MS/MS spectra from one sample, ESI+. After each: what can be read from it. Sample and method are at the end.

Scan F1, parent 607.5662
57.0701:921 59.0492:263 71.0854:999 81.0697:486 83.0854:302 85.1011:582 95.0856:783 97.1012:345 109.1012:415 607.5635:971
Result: Ion formula C39H75O4+; adduct and structure open. Likely class: Glycerolipids. Estimated probability 1.00. Retention 1265 s.
Peak formulas, by exact mass: m/z 57.0701 C4H9+ | m/z 59.0492 C3H7O+ | m/z 71.0854 C5H11+ | m/z 81.0697 C6H9+ | m/z 83.0854 C6H11+ | m/z 85.1011 C6H13+ | m/z 95.0856 C7H11+ | m/z 97.1012 C7H13+ | m/z 109.1012 C8H13+ | m/z 607.5635 C39H75O4+ (precursor)

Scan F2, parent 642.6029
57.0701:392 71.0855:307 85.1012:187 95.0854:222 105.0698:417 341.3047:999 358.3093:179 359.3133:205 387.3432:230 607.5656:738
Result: DG 18:0_18:0, C39H76O5, [M+NH4]+; diacylglycerol by its class-specific fragments. The spectrum gives chain length, not branching or attachment site. Retention 1267 s.
Peak formulas, by exact mass: m/z 57.0701 C4H9+ | m/z 71.0855 C5H11+ | m/z 85.1012 C6H13+ | m/z 95.0854 C7H11+ | m/z 105.0698 C8H9+ | m/z 341.3047 C21H41O3+ | m/z 359.3133 C21H43O4+ | m/z 607.5656 C39H75O4+ loss of H2O + NH3

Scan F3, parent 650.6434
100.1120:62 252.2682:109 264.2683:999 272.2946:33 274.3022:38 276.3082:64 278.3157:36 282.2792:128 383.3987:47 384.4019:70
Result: Lipid: Cer 18:1;O2/24:0 (C42H83NO3, [M+H]+). Retention 1278 s.
Peak formulas, by exact mass: m/z 100.1120 C6H14N+ | m/z 252.2682 C17H34N+ | m/z 264.2683 C18H34N+ | m/z 282.2792 C18H36NO+

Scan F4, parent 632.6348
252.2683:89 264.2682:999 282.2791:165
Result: Ion formula C42H82NO2+; adduct and structure open. Likely class: Sphingolipids. Estimated probability 1.00. Retention 1279 s.
Peak formulas, by exact mass: m/z 252.2683 C17H34N+ | m/z 264.2682 C18H34N+ | m/z 282.2791 C18H36NO+

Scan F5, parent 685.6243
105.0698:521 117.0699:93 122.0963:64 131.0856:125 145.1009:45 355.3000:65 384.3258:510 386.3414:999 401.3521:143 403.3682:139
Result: Ion formula probably C44H81N2O3+. Estimated probability 0.67. Retention 1301 s.
Peak formulas, by exact mass: m/z 105.0698 C8H9+ | m/z 117.0699 C9H9+ | m/z 122.0963 C8H12N+ | m/z 131.0856 C10H11+ | m/z 145.1009 C11H13+ | m/z 355.3000 C25H39O+ | m/z 384.3258 C26H42NO+ | m/z 386.3414 C26H44NO+ | m/z 401.3521 C26H45N2O+ | m/z 403.3682 C26H47N2O+
Structure candidates for C44H80N2O3 [M+H]+, most likely first: CCCCCCCCCCCCCCCCCC(=O)NCc1cccc(CNC(=O)CCCCCCCCCCC(O)CCCCCC)c1 (15%) | CCCCCCCCCCCCCCCCCC(=O)NCc1ccc(CNC(=O)CCCCCCCCCCC(O)CCCCCC)cc1 (in silico) (4%) | other (81%)

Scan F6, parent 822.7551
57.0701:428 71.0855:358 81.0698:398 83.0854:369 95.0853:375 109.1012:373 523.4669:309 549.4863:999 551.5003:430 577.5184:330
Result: Level 3: TG 48:1 | C51H96O6 | [M+NH4]+. Retention 1413 s.
Peak formulas, by exact mass: m/z 57.0701 C4H9+ | m/z 71.0855 C5H11+ | m/z 81.0698 C6H9+ | m/z 83.0854 C6H11+ | m/z 95.0853 C7H11+ | m/z 109.1012 C8H13+ | m/z 549.4863 C35H65O4+ | m/z 551.5003 C35H67O4+ | m/z 577.5184 C37H69O4+

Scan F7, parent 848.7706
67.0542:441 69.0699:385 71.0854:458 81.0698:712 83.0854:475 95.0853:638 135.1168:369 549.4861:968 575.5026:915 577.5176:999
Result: [M+NH4]+ of TG 50:2, C53H98O6 (rule-based lipid annotation). Retention 1414 s.
Peak formulas, by exact mass: m/z 67.0542 C5H7+ | m/z 69.0699 C5H9+ | m/z 71.0854 C5H11+ | m/z 81.0698 C6H9+ | m/z 83.0854 C6H11+ | m/z 95.0853 C7H11+ | m/z 135.1168 C10H15+ | m/z 549.4861 C35H65O4+ | m/z 575.5026 C37H67O4+ | m/z 577.5176 C37H69O4+

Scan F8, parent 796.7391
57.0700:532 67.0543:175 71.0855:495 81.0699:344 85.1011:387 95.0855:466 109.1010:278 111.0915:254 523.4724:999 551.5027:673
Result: Level 3: TG 46:0 | C49H94O6 | [M+NH4]+. Retention 1415 s.
Peak formulas, by exact mass: m/z 57.0700 C4H9+ | m/z 67.0543 C5H7+ | m/z 71.0855 C5H11+ | m/z 81.0699 C6H9+ | m/z 85.1011 C6H13+ | m/z 95.0855 C7H11+ | m/z 109.1010 C8H13+ | m/z 523.4724 C33H63O4+ | m/z 551.5027 C35H67O4+

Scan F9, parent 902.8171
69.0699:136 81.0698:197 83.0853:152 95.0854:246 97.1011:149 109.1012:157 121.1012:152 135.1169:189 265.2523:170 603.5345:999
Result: Level 3: TG 54:3 | C57H104O6 | [M+NH4]+. Retention 1442 s.
Peak formulas, by exact mass: m/z 69.0699 C5H9+ | m/z 81.0698 C6H9+ | m/z 83.0853 C6H11+ | m/z 95.0854 C7H11+ | m/z 97.1011 C7H13+ | m/z 109.1012 C8H13+ | m/z 121.1012 C9H13+ | m/z 135.1169 C10H15+ | m/z 265.2523 C18H33O+ | m/z 603.5345 C39H71O4+

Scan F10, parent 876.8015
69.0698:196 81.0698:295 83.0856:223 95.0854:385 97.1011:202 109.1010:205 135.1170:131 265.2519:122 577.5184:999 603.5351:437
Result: [M+NH4]+ of TG 52:2, C55H102O6 (rule-based lipid annotation). Retention 1445 s.
Peak formulas, by exact mass: m/z 69.0698 C5H9+ | m/z 81.0698 C6H9+ | m/z 83.0856 C6H11+ | m/z 95.0854 C7H11+ | m/z 97.1011 C7H13+ | m/z 109.1010 C8H13+ | m/z 135.1170 C10H15+ | m/z 265.2519 C18H33O+ | m/z 577.5184 C37H69O4+ | m/z 603.5351 C39H71O4+

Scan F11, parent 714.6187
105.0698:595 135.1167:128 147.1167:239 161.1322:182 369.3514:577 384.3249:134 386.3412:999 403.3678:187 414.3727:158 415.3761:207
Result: Ion formula C49H80NO2+; adduct and structure open. Likely class: Steroids and steroid derivatives. Estimated probability 0.95. Retention 1466 s.
Peak formulas, by exact mass: m/z 105.0698 C8H9+ | m/z 135.1167 C10H15+ | m/z 147.1167 C11H15+ | m/z 161.1322 C12H17+ | m/z 369.3514 C27H45+ | m/z 384.3249 C26H42NO+ | m/z 386.3412 C26H44NO+ | m/z 414.3727 C28H48NO+

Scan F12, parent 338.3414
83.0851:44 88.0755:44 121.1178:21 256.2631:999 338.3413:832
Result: Ion formula C22H44NO+; adduct and structure open. Estimated probability 1.00. Retention 1473 s.
Peak formulas, by exact mass: m/z 83.0851 C6H11+ | m/z 88.0755 C4H10NO+ | m/z 256.2631 C16H34NO+ loss of C6H10 | m/z 338.3413 C22H44NO+ (precursor)

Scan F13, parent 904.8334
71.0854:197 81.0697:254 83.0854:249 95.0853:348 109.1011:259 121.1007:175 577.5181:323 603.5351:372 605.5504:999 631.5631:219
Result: [M+NH4]+ of TG 54:2, C57H106O6 (rule-based lipid annotation). Retention 1487 s.
Peak formulas, by exact mass: m/z 71.0854 C5H11+ | m/z 81.0697 C6H9+ | m/z 83.0854 C6H11+ | m/z 95.0853 C7H11+ | m/z 109.1011 C8H13+ | m/z 121.1007 C9H13+ | m/z 577.5181 C37H69O4+ | m/z 603.5351 C39H71O4+ | m/z 605.5504 C39H73O4+ | m/z 631.5631 C41H75O4+

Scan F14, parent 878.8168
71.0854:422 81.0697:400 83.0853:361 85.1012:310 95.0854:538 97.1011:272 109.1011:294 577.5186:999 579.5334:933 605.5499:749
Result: Lipid: TG 52:1 (C55H104O6, [M+NH4]+). Retention 1493 s.
Peak formulas, by exact mass: m/z 71.0854 C5H11+ | m/z 81.0697 C6H9+ | m/z 83.0853 C6H11+ | m/z 85.1012 C6H13+ | m/z 95.0854 C7H11+ | m/z 97.1011 C7H13+ | m/z 109.1011 C8H13+ | m/z 577.5186 C37H69O4+ | m/z 579.5334 C37H71O4+ | m/z 605.5499 C39H73O4+

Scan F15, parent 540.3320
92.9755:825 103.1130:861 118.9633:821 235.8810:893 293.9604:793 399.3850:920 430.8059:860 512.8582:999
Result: No annotation. Retention 1509 s.

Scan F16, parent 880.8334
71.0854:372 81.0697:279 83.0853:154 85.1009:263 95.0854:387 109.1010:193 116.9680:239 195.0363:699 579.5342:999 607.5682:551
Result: Lipid: TG 52:0 (C55H106O6, [M+NH4]+). Retention 1543 s.
Peak formulas, by exact mass: m/z 71.0854 C5H11+ | m/z 81.0697 C6H9+ | m/z 83.0853 C6H11+ | m/z 85.1009 C6H13+ | m/z 95.0854 C7H11+ | m/z 109.1010 C8H13+ | m/z 579.5342 C37H71O4+ | m/z 607.5682 C39H75O4+

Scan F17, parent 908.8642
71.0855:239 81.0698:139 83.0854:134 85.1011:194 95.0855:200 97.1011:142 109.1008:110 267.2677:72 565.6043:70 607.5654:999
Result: [M+NH4]+ of TG 54:0, C57H110O6 (rule-based lipid annotation). Retention 1589 s.
Peak formulas, by exact mass: m/z 71.0855 C5H11+ | m/z 81.0698 C6H9+ | m/z 83.0854 C6H11+ | m/z 85.1011 C6H13+ | m/z 95.0855 C7H11+ | m/z 97.1011 C7H13+ | m/z 109.1008 C8H13+ | m/z 267.2677 C18H35O+ | m/z 607.5654 C39H75O4+

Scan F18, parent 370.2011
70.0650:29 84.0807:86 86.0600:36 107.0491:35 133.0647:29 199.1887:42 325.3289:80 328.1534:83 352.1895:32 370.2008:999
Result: Ion formula C22H28NO4+; adduct and structure open. Estimated probability 0.94. Retention 1632 s.
Peak formulas, by exact mass: m/z 70.0650 C4H8N+ | m/z 84.0807 C5H10N+ | m/z 86.0600 C4H8NO+ | m/z 107.0491 C7H7O+ | m/z 133.0647 C9H9O+ | m/z 328.1534 C19H22NO4+ loss of C3H6 | m/z 352.1895 C22H26NO3+ loss of H2O | m/z 370.2008 C22H28NO4+ (precursor)

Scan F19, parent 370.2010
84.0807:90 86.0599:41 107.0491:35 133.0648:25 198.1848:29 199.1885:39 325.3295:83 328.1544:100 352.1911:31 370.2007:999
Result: Ion formula C22H28NO4+; adduct and structure open. Estimated probability 0.94. Retention 1659 s.
Peak formulas, by exact mass: m/z 84.0807 C5H10N+ | m/z 86.0599 C4H8NO+ | m/z 107.0491 C7H7O+ | m/z 133.0648 C9H9O+ | m/z 328.1544 C19H22NO4+ loss of C3H6 | m/z 352.1911 C22H26NO3+ loss of H2O | m/z 370.2007 C22H28NO4+ (precursor)

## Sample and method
Species: Homo sapiens
Instrument: Thermo Q Exactive Orbitrap
Preparation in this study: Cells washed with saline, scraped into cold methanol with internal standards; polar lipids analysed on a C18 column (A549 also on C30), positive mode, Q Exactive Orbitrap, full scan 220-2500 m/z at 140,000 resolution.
Method: reversed phase C30, positive mode
Genotype: wild type
Strain: A549
Material: lung cancer cells
Time: 24 hours
Study: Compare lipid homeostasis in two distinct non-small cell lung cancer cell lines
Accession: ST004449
